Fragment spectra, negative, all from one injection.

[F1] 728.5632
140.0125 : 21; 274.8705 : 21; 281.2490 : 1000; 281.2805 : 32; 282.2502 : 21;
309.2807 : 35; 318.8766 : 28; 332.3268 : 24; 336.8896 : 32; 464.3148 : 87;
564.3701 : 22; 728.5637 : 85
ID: C41H79NO7P-; most likely C41H80NO7P as [M-H]-. No structure assigned. Class: Glycerophospholipids. Estimated probability 0.98.
Peak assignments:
281.2490 = C18H33O2-
464.3148 = C23H47NO6P-
728.5637 = C41H79NO7P- (precursor)

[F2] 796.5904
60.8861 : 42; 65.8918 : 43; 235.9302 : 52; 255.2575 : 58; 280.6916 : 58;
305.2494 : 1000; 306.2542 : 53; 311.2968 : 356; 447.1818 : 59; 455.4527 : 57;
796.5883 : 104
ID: C45H83NO8P-; most likely C45H84NO8P as [M-H]-. No structure assigned. Class: Glycerophospholipids. Estimated probability 0.97.
Peak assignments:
305.2494 = C20H33O2-
311.2968 = C20H39O2-
796.5883 = C45H83NO8P- (precursor)

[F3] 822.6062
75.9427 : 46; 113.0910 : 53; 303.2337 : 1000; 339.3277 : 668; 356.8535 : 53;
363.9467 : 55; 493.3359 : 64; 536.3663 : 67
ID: C47H85NO8P-; most likely C47H86NO8P as [M-H]-. No structure assigned. Class: Glycerophospholipids. Estimated probability 0.98.
Peak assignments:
303.2337 = C20H31O2-
339.3277 = C22H43O2-

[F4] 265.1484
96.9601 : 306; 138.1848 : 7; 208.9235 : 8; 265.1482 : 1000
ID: C12H25O4S-; most likely C12H26O4S as [M-H]-. No structure assigned. Class: Organic sulfuric acids and derivatives. Estimated probability 0.92.
Peak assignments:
96.9601 = HO4S-
265.1482 = C12H25O4S- (precursor)
Ranked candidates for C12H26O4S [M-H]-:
Dodecyl sulfate, CCCCCCCCCCCCOS(=O)(=O)O 30%
dodecan-5-yl hydrogen sulfate, CCCCCCCC(CCCC)OS(=O)(=O)O 4%
dodecan-4-yl hydrogen sulfate, CCCCCCCCC(CCC)OS(=O)(=O)O 3%
dodecan-6-yl hydrogen sulfate, CCCCCCC(CCCCC)OS(=O)(=O)O 3%
something else 60%

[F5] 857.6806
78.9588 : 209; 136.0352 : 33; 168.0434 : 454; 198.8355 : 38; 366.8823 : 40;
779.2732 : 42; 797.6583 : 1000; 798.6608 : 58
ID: Lipid: SM 42:2;O2 (C47H93N2O6P, [M+HCOO]-).
Peak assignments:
78.9588 = O3P-
168.0434 = C4H11NO4P-
797.6583 = C46H90N2O6P- loss of C2H4O2

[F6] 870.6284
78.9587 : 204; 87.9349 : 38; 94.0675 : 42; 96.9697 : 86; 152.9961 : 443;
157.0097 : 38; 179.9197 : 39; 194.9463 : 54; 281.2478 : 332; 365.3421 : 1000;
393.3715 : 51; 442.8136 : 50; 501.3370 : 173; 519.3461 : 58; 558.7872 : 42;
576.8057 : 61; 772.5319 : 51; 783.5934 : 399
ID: Lipid: PS 18:1_24:1 (C48H90NO10P, [M-H]-).
Peak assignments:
78.9587 = O3P-
96.9697 = H2O4P-
152.9961 = C3H6O5P-
281.2478 = C18H33O2-
365.3421 = C24H45O2-
501.3370 = C27H50O6P-
519.3461 = C27H52O7P-
772.5319 = C45H75NO7P- loss of C3H14O3
783.5934 = C45H84O8P- loss of C3H5NO2

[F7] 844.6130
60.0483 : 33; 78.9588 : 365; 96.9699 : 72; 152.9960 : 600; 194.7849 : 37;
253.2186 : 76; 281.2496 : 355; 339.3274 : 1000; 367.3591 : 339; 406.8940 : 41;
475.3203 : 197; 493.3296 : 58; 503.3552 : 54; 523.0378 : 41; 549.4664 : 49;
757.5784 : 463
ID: phosphatidylserine; PS 18:1_22:0; C46H88NO10P; [M-H]-.
Peak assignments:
78.9588 = O3P-
96.9699 = H2O4P-
152.9960 = C3H6O5P-
253.2186 = C16H29O2-
281.2496 = C18H33O2-
339.3274 = C22H43O2-
367.3591 = C24H47O2-
475.3203 = C25H48O6P-
493.3296 = C25H50O7P-
549.4664 = C31H66O5P-

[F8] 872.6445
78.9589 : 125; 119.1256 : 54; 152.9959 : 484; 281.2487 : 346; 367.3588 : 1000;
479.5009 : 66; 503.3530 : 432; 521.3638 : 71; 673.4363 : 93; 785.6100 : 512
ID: Level 3: PS 18:1_24:0 | C48H92NO10P | [M-H]-.
Peak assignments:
78.9589 = O3P-
152.9959 = C3H6O5P-
281.2487 = C18H33O2-
367.3588 = C24H47O2-
503.3530 = C27H52O6P-

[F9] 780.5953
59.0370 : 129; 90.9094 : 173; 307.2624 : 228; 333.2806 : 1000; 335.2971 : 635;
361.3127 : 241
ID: C45H83NO7P-; most likely C45H84NO7P as [M-H]-. No structure assigned. Estimated probability 0.93.
Peak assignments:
333.2806 = C22H37O2-
335.2971 = C22H39O2-
361.3127 = C24H41O2-

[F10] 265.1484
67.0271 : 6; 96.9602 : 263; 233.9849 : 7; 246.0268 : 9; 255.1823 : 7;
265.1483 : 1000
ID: C12H25O4S-; most likely C12H26O4S as [M-H]-. No structure assigned. Estimated probability 0.92.
Peak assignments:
96.9602 = HO4S-
265.1483 = C12H25O4S- (precursor)
Ranked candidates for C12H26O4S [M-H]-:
Dodecyl sulfate, CCCCCCCCCCCCOS(=O)(=O)O 30%
dodecan-5-yl hydrogen sulfate, CCCCCCCC(CCCC)OS(=O)(=O)O 5%
dodecan-4-yl hydrogen sulfate, CCCCCCCCC(CCC)OS(=O)(=O)O 4%
dodecan-6-yl hydrogen sulfate, CCCCCCC(CCCCC)OS(=O)(=O)O 4%
something else 57%

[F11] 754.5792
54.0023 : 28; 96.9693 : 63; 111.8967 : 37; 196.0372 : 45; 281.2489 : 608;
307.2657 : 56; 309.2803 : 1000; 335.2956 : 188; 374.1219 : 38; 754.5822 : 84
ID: C43H81NO7P-; most likely C43H82NO7P as [M-H]-. No structure assigned. Class: Glycerophospholipids. Estimated probability 0.99.
Peak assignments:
96.9693 = H2O4P-
196.0372 = C5H11NO5P-
281.2489 = C18H33O2-
307.2657 = C20H35O2-
309.2803 = C20H37O2-
335.2956 = C22H39O2-
754.5822 = C43H81NO7P- (precursor)

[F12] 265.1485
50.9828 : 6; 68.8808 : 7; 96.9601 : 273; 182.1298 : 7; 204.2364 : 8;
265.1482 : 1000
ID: C12H25O4S-; most likely C12H26O4S as [M-H]-. No structure assigned. Estimated probability 0.92.
Peak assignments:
96.9601 = HO4S-
265.1482 = C12H25O4S- (precursor)
Ranked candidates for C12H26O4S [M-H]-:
Dodecyl sulfate, CCCCCCCCCCCCOS(=O)(=O)O 30%
dodecan-5-yl hydrogen sulfate, CCCCCCCC(CCCC)OS(=O)(=O)O 4%
dodecan-4-yl hydrogen sulfate, CCCCCCCCC(CCC)OS(=O)(=O)O 3%
something else 63%

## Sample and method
Source: Homo sapiens
Instrument: Thermo Q Exactive Orbitrap
Strain: LNCaP AI
Extract: butanol-methanol (1:1)
Method: negative polarity, reversed-phase C18
Material: LNCaP AI cells
This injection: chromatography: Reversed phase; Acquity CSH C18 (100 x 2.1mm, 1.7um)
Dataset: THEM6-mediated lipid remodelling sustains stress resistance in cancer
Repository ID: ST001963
